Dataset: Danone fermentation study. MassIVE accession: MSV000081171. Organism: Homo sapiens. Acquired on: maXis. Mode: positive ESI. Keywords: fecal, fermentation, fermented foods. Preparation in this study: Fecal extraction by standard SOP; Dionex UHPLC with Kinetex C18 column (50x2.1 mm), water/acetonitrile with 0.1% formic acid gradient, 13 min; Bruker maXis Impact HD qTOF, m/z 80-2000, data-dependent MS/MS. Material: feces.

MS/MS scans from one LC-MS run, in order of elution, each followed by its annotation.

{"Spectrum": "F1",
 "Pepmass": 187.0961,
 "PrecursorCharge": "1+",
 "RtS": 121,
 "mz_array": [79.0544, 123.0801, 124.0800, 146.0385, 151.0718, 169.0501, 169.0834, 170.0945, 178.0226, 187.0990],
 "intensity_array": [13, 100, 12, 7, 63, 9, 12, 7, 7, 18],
 "label": ["C6H7+", "C8H11O+", "", "", "", "", "", "", "", ""]}
-> Likely formula C9H14O4 ([M+H]+, ion C9H15O4+). (p = 0.93).
Possible structures for C9H14O4 [M+H]+ (probability): 2-(3-methylbutyl)but-2-enedioic acid, CC(C)CCC(=CC(=O)O)C(=O)O: 0.05 | 2-(1-hydroxyethyl)-4-(2-hydroxypropyl)-2H-furan-5-one, CC(O)CC1=CC(C(C)O)OC1=O: 0.04 | 2,4-dimethylhept-3-enedioic acid, CC(=CC(C)C(=O)O)CCC(=O)O: 0.03 | something else: 0.88

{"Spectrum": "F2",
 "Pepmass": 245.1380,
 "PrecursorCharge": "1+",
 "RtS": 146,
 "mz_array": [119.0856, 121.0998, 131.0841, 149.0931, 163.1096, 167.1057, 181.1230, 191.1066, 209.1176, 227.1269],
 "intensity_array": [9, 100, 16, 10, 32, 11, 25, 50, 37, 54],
 "label": ["C9H11+", "C9H13+", "C10H11+", "", "C11H15O+", "C10H15O2+", "", "", "", "C12H19O4+"]}
-> Composition C12H21O5+; not identified further. Another ion of the same compound would help confirm this. (p = 0.98)

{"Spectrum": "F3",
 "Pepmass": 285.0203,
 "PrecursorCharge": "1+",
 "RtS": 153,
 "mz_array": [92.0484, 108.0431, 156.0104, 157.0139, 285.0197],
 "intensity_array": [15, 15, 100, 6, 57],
 "label": ["C6H6N+ (*c1ccc(N)cc1)", "C6H6NO+", "C6H6NO2S+ (*S(=O)(=O)c1ccc(N)cc1)", "", "C10H10ClN4O2S+ precursor"]}
-> Best structure, with high confidence: Sulfachloropyridazine, Nc1ccc(S(=O)(=O)Nc2ccc(Cl)nn2)cc1 (C10H9ClN4O2S, [M+H]+). Likely class: Benzene and substituted derivatives. (p = 0.91).
Possible structures for C10H9ClN4O2S [M+H]+ (probability): Sulfachloropyridazine, Nc1ccc(S(=O)(=O)Nc2ccc(Cl)nn2)cc1: 0.91 | Sulfaclozine, Nc1ccc(S(=O)(=O)Nc2cncc(Cl)n2)cc1: 0.04 | something else: 0.05

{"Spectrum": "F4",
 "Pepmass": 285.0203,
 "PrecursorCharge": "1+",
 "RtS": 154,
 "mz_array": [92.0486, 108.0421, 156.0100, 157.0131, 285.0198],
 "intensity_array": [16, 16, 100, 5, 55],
 "label": ["C6H6N+", "C4H4N4+•", "C6H6NO2S+", "", "C10H10ClN4O2S+ precursor"]}
-> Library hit: Sulfachloropyridazine; C10H9ClN4O2S; [M+H]+; Nc1ccc(S(=O)(=O)Nc2ccc(Cl)nn2)cc1. Could also be Sulfaclozine (Nc1ccc(S(=O)(=O)Nc2cncc(Cl)n2)cc1). Class: Benzene and substituted derivatives.

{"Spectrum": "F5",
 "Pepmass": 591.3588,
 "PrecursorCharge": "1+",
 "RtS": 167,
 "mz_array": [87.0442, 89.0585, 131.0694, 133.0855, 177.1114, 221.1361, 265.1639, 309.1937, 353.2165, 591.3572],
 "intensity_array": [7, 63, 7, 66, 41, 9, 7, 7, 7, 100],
 "label": ["C4H7O2+", "C4H9O2+ (*CCOCCO)", "C6H11O3+", "C6H13O3+ (*CCOCCOCCO)", "C8H17O4+ (*CCOCCOCCOCCO)", "C10H21O5+ (*CCOCCOCCOCCOCCO)", "", "", "", "C26H55O14+ precursor"]}
-> Best structure, with high confidence: HO-PEG13-OH, OCCOCCOCCOCCOCCOCCOCCOCCOCCOCCOCCOCCOCCO (C26H54O14, [M+H]+). Likely class: Organooxygen compounds. (p = 0.92).
Possible structures for C26H54O14 [M+H]+ (probability): HO-PEG13-OH, OCCOCCOCCOCCOCCOCCOCCOCCOCCOCCOCCOCCOCCO: 0.92 | something else: 0.08

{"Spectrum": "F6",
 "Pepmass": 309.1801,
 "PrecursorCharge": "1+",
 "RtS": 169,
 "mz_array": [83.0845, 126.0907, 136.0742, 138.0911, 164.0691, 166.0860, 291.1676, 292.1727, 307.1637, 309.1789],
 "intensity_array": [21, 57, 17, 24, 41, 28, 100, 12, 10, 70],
 "label": ["C6H11+", "C7H12NO+", "C8H10NO+", "C8H12NO+", "C9H10NO2+", "C9H12NO2+", "C16H23N2O3+", "", "", "C16H25N2O4+ precursor"]}
-> Composition C16H25N2O4+; not identified further. (p = 0.94)

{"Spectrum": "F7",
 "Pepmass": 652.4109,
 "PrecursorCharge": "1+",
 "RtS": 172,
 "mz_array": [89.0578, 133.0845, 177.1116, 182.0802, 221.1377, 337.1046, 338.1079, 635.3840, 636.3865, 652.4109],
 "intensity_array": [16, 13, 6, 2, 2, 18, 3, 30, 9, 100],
 "label": ["", "", "", "C9H12NO3+", "", "C20H17O5+", "", "C32H56N2NaO9+", "", "C32H59N3NaO9+ precursor"]}
-> Ion C32H59N3NaO9+; neutral C32H59N3O9, RDBE 5; structure open.

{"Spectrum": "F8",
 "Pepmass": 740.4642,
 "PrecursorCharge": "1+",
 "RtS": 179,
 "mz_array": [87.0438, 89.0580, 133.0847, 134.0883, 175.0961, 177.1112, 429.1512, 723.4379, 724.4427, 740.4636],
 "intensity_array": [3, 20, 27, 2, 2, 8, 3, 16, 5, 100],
 "label": ["C4H7O2+", "", "C6H13O3+", "", "C8H15O4+", "C8H17O4+", "", "C36H64N2NaO11+", "", "C36H67N3NaO11+ precursor"]}
-> Best formula C36H67N3O11 as [M+Na]+; not identified further.
